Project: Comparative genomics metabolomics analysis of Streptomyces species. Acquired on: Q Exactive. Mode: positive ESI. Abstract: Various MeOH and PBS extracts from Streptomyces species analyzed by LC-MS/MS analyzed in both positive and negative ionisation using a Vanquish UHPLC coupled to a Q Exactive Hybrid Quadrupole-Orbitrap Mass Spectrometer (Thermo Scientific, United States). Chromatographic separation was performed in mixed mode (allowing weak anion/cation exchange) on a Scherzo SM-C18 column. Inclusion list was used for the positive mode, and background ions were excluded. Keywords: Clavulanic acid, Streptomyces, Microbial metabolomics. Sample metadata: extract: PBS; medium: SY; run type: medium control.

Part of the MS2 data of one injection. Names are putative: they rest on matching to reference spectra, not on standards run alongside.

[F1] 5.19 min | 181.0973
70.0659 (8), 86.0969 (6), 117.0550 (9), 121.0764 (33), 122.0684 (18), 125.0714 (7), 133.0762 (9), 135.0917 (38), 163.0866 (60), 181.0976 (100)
The ion is C9H13N2O2+.

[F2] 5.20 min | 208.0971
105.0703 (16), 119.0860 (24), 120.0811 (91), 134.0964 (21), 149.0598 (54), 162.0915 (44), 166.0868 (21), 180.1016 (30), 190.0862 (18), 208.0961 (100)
C11H14NO3+; most likely C11H13NO3 as [M+H]+. No structure assigned.

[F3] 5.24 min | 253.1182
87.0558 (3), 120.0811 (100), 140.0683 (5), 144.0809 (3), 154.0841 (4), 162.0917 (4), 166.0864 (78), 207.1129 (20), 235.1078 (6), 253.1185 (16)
C12H16N2O4, [M+H]+: Ser-phe or an isomer (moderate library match). NC(CO)C(=O)NC(Cc1ccccc1)C(=O)O. Class: Organic acids and derivatives / Carboxylic acids and derivatives.

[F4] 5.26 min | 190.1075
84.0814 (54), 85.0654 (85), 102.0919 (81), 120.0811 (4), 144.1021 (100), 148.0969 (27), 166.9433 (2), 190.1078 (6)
The ion is C8H16NO4+.

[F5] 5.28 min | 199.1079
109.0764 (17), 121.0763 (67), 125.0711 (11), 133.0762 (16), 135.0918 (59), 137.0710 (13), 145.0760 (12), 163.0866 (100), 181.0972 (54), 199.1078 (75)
C9H15N2O3+; most likely C9H14N2O3 as [M+H]+. No structure assigned. Likely class: Diazines.
Structure candidates for C9H14N2O3 [M+H]+, most likely first: 2-Methyl-3-(2',3',4'-trihydroxybutyl)pyrazine, Cc1nccnc1CC(O)C(O)CO 26%; 4-(6-methylpyrazin-2-yl)butane-1,2,3-triol, Cc1cncc(CC(O)C(O)CO)n1 22%; something else 52%

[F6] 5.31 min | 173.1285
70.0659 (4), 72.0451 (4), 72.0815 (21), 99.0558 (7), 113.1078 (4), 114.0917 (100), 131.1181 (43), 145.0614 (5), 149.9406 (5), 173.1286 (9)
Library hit: N-(4-acetamidobutyl)acetamide; C8H16N2O2; [M+H]+; C(CCNC(C)=O)CNC(C)=O. (Organic acids and derivatives > Carboxylic acids and derivatives)

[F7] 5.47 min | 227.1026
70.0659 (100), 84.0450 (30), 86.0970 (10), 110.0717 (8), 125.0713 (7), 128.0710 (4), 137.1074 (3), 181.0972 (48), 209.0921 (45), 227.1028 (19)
The ion is C10H15N2O4+. Likely class: Carboxylic acids and derivatives.

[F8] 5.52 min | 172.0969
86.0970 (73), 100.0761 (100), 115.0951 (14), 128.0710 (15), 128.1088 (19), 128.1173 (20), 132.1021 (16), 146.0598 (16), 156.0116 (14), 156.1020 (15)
The ion is C8H14NO3+.

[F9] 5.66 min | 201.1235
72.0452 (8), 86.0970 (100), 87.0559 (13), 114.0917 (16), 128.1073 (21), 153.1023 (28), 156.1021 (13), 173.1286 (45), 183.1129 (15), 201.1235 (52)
The ion is C9H17N2O3+. Likely class: Carboxylic acids and derivatives.

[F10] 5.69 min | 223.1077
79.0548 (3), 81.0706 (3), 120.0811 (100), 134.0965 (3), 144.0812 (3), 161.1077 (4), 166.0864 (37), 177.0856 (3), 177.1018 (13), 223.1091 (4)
[M+H]+ of C11H14N2O3. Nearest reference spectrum Glycyl-L-phenylalanine, NCC(=O)NC(Cc1ccccc1)C(=O)O; the fit is partial, so an isomer is as likely. Belongs to Organic acids and derivatives / Carboxylic acids and derivatives.

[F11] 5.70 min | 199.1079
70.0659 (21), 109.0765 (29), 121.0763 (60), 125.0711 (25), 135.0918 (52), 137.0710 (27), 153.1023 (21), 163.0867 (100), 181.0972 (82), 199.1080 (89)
C9H15N2O3+; most likely C9H14N2O3 as [M+H]+. No structure assigned. Likely class: Diazines.
Structure candidates for C9H14N2O3 [M+H]+, most likely first: 2-Methyl-3-(2',3',4'-trihydroxybutyl)pyrazine, Cc1nccnc1CC(O)C(O)CO 26%; 4-(6-methylpyrazin-2-yl)butane-1,2,3-triol, Cc1cncc(CC(O)C(O)CO)n1 22%; something else 52%

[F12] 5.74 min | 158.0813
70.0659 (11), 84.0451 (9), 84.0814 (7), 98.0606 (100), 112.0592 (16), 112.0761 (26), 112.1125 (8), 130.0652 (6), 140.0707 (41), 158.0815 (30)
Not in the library, but it fragments like N-acetyl-dl-glutamic acid (CC(=O)NC(CCC(=O)O)C(=O)O) offset by -31.9898 = -O2. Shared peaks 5, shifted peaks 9. Ion C7H12NO3+, neutral C7H11NO3. The formula is firmer than the structure.

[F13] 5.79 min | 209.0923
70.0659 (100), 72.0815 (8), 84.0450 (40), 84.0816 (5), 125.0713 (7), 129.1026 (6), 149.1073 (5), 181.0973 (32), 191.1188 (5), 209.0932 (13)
The ion is C10H13N2O3+. Likely class: Carboxylic acids and derivatives.
Structure candidates, most likely first: 1,7-diazatricyclo[7.3.0.03,7]dodecane-2,6,8-trione, O=C1C2CCC(=O)N2C(=O)C2CCCN12 as [M+H]+ 21%; Cyclo(Pro-Glu), O=C(O)CCC1NC(=O)C2CCCN2C1=O as [M+H-H2O]+ 10%; PyroGlu-Pro, O=C1CCC(C(=O)N2CCCC2C(=O)O)N1 as [M+H-H2O]+ 6%; something else 63%

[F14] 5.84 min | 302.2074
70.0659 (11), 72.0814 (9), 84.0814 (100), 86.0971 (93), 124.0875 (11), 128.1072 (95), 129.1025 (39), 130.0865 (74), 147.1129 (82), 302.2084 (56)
C14H28N3O4+; most likely C14H27N3O4 as [M+H]+. No structure assigned.
Structure candidates for C14H27N3O4 [M+H]+, most likely first: CC(=O)NC(CC(C)C)C(=O)NC(CCCCN)C(=O)O 11%; CCC(C)C(NC(C)=O)C(=O)NC(CCCCN)C(=O)O (in silico) 4%; something else 85%

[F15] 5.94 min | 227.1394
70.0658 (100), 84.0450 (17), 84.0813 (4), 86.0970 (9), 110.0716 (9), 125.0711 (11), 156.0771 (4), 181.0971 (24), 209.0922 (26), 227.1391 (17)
C11H19N2O3+; most likely C11H18N2O3 as [M+H]+. No structure assigned. Likely class: Carboxylic acids and derivatives.

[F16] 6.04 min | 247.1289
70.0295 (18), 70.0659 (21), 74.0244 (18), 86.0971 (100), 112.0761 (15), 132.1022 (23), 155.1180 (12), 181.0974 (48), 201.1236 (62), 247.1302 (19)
C10H19N2O5+; most likely C10H18N2O5 as [M+H]+. No structure assigned.
Structure candidates for C10H18N2O5 [M+H]+, most likely first: beta-Aspartylleucine, CC(C)CC(NC(=O)CC(N)C(=O)O)C(=O)O 24%; Asp-Ile, CCC(C)C(NC(=O)C(N)CC(=O)O)C(=O)O 3%; something else 73%

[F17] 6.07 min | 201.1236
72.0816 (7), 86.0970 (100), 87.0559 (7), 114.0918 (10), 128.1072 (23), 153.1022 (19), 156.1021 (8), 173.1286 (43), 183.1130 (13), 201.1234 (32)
The ion is C9H17N2O3+. Likely class: Carboxylic acids and derivatives. May be an in-source fragment.

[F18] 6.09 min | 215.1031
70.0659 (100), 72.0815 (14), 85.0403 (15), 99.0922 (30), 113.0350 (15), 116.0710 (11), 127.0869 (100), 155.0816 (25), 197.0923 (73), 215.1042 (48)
C9H15N2O4+; most likely C9H14N2O4 as [M+H]+. No structure assigned. Likely class: Carboxylic acids and derivatives.
Structure candidates for C9H14N2O4 [M+H]+, most likely first: 1-(2-acetamidoacetyl)pyrrolidine-2-carboxylic acid, CC(=O)NCC(=O)N1CCCC1C(=O)O 11%; something else 89%

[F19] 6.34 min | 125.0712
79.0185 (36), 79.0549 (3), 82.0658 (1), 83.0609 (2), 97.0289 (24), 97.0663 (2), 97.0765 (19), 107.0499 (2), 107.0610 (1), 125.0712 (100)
The ion is C6H9N2O+.

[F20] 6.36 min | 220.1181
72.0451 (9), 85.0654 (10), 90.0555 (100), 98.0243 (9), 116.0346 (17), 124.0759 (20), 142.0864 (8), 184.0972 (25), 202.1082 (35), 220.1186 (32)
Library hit: pantothenic acid; C9H17NO5; [M+H]+; CC(C)(CO)C(O)C(=O)NCCC(=O)O. Belongs to Organooxygen compounds.

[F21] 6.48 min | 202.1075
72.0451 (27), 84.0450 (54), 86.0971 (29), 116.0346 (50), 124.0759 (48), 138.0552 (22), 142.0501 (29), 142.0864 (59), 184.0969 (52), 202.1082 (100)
The ion is C9H16NO4+.

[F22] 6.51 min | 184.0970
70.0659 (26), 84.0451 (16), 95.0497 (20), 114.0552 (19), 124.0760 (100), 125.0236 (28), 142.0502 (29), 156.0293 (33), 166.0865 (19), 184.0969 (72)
The ion is C9H14NO3+.

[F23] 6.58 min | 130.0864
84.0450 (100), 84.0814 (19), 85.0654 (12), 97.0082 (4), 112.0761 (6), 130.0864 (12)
The ion is C6H12NO2+.

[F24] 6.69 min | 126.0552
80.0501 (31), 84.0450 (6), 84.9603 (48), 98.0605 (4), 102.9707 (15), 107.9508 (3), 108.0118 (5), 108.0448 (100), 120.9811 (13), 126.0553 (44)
C6H8NO2+; most likely C6H7NO2 as [M+H]+. No structure assigned. Likely class: Phenols.
Structure candidates for C6H7NO2 [M+H]+, most likely first: 4-aminobenzene-1,3-diol, Nc1ccc(O)cc1O 13%; 4-Aminocatechol, Nc1ccc(O)c(O)c1 12%; 3-aminobenzene-1,2-diol, Nc1cccc(O)c1O 7%; 2-aminobenzene-1,3-diol, Nc1c(O)cccc1O 5%; aminohydroquinone, Nc1cc(O)ccc1O 4%; something else 59%

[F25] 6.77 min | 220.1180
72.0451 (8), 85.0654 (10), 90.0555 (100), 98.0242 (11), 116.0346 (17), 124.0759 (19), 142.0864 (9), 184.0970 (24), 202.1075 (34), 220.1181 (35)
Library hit: pantothenic acid; C9H17NO5; [M+H]+; CC(C)(CO)C(O)C(=O)NCCC(=O)O. Isomers are not excluded. Belongs to Organooxygen compounds.

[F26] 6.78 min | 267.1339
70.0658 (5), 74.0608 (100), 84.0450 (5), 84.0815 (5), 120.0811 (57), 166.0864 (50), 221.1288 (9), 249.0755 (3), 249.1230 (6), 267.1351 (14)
C13H18N2O4, seen as [M+H]+. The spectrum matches H-Thr-Phe-OH, CC(O)C(N)C(=O)NC(Cc1ccccc1)C(=O)O (MSI level 2). (Organic acids and derivatives / Carboxylic acids and derivatives)

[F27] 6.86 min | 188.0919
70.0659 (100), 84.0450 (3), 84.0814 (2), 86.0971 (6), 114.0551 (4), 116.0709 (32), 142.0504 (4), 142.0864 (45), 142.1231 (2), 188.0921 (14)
C8H14NO4+; most likely C8H13NO4 as [M+H]+. No structure assigned. Likely class: Carboxylic acids and derivatives.
Structure candidates for C8H13NO4 [M+H]+, most likely first: 3-hydroxypropionyl proline, O=C(O)C1CCCN1C(=O)CCO (in silico) 12%; something else 88%

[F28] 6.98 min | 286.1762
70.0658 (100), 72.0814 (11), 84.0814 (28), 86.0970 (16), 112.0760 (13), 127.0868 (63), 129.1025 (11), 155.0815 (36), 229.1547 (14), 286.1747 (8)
C13H24N3O4+; most likely C13H23N3O4 as [M+H]+. No structure assigned.
Structure candidates for C13H23N3O4 [M+H]+, most likely first: Gly-Pro-Ile, CCC(C)C(NC(=O)C1CCCN1C(=O)CN)C(=O)O 16%; Gly-Pro-Leu, CC(C)CC(NC(=O)C1CCCN1C(=O)CN)C(=O)O 10%; something else 74%

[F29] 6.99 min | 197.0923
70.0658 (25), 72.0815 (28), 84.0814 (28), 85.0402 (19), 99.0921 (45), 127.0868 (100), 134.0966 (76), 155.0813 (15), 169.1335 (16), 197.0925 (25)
The ion is C9H13N2O3+. This ion alone may not settle the call.

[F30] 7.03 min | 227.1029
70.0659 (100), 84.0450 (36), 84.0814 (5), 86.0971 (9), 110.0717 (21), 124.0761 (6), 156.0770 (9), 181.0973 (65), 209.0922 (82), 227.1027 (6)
C10H15N2O4+; most likely C10H14N2O4 as [M+H]+. No structure assigned. Likely class: Carboxylic acids and derivatives.
Structure candidates for C10H14N2O4 [M+H]+, most likely first: Cyclo(Pro-Glu), O=C(O)CCC1NC(=O)C2CCCN2C1=O 57%; CC(C(=O)O)N1CC(=O)N2CCCC2C1=O 4%; something else 39%

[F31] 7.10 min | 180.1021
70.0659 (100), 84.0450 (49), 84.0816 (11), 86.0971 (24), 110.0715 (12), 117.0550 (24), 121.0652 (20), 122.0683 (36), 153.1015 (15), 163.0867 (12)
The ion is C10H14NO2+.

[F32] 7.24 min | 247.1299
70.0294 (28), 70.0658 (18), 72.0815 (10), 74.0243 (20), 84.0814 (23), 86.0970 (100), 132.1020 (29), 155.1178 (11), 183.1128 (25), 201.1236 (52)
C10H19N2O5+; most likely C10H18N2O5 as [M+H]+. No structure assigned.
Structure candidates for C10H18N2O5 [M+H]+, most likely first: beta-Aspartylleucine, CC(C)CC(NC(=O)CC(N)C(=O)O)C(=O)O 35%; Asp-Ile, CCC(C)C(NC(=O)C(N)CC(=O)O)C(=O)O 3%; something else 62%

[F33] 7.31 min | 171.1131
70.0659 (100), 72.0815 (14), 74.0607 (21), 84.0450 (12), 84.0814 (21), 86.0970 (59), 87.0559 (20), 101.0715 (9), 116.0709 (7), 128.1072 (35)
The ion is C8H15N2O2+.

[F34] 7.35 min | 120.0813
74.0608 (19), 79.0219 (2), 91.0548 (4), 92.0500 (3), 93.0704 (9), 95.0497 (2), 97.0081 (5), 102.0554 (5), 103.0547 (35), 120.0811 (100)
The ion is C8H10N+.

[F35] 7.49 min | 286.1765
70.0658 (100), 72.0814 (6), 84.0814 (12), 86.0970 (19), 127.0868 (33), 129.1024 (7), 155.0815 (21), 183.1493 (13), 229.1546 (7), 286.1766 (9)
C13H24N3O4+; most likely C13H23N3O4 as [M+H]+. No structure assigned.
Structure candidates for C13H23N3O4 [M+H]+, most likely first: Gly-Pro-Ile, CCC(C)C(NC(=O)C1CCCN1C(=O)CN)C(=O)O 16%; Gly-Pro-Leu, CC(C)CC(NC(=O)C1CCCN1C(=O)CN)C(=O)O 10%; something else 74%

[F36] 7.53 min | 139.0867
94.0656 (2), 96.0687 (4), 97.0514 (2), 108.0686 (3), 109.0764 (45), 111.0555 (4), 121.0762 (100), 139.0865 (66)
C7H11N2O+; most likely C7H10N2O as [M+H]+. No structure assigned.
Structure candidates for C7H10N2O [M+H]+, most likely first: 2-(3-methylpyrazin-2-yl)ethanol, Cc1nccnc1CCO 30%; 2-(6-methylpyrazin-2-yl)ethanol, Cc1cncc(CCO)n1 21%; 2-(5-methylpyrazin-2-yl)ethanol, Cc1cnc(CCO)cn1 5%; 3-(2-methyl-1H-imidazol-5-yl)prop-2-en-1-ol, Cc1ncc(C=CCO)[nH]1 3%; something else 41%

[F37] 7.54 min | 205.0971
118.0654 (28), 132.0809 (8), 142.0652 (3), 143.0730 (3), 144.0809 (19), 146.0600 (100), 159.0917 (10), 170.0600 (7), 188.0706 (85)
Putatively Tryptophan (C11H12N2O2, [M+H]+): NC(Cc1c[nH]c2ccccc12)C(=O)O Could also be O=C(O)CNCc1c[nH]c2ccccc12. Compound class: Organoheterocyclic compounds > Indoles and derivatives.

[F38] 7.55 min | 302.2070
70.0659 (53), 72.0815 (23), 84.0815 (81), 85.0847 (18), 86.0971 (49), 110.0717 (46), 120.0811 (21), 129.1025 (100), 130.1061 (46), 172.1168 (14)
C14H28N3O4+; most likely C14H27N3O4 as [M+H]+. No structure assigned.
